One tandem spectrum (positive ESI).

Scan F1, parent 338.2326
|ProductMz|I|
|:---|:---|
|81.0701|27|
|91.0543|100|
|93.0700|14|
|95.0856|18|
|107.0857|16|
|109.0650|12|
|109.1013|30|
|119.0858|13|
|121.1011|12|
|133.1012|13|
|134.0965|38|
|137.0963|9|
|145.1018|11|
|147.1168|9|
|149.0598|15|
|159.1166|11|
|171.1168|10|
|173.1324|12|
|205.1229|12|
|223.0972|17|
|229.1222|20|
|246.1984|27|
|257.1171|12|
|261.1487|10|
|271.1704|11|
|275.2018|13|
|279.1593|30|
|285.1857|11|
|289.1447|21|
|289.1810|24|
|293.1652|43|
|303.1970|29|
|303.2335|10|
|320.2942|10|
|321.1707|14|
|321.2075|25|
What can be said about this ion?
Composition C19H32NO4+; not identified further. Retention time: 9.7 min.
Fragment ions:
81.0701 = C6H9+
91.0543 = C7H7+
93.0700 = C7H9+
95.0856 = C7H11+
107.0857 = C8H11+
109.0650 = C7H9O+
109.1013 = C8H13+
119.0858 = C9H11+
121.1011 = C9H13+
133.1012 = C10H13+
137.0963 = C9H13O+
145.1018 = C11H13+
147.1168 = C11H15+
149.0598 = C9H9O2+
159.1166 = C12H15+
171.1168 = C13H15+
173.1324 = C13H17+
205.1229 = C13H17O2+
223.0972 = C12H15O4+
246.1984 = C17H26O+•
261.1487 = C16H21O3+ (loss of C3H11NO)
271.1704 = C18H23O2+ (loss of CH9NO2)
279.1593 = C16H23O4+ (loss of C3H9N)
285.1857 = C19H25O2+ (loss of 2 H2O + NH3)
289.1810 = C18H25O3+ (loss of CH7NO)

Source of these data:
Source given for the study: Ocean Environmental Samples
MS platform: Q Exactive
Study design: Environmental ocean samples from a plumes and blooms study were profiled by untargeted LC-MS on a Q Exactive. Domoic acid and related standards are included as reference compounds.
Sample: method: Q Exactive LC-MS
Data set: 220420 PlumesBlooms EnvMetabOrbi
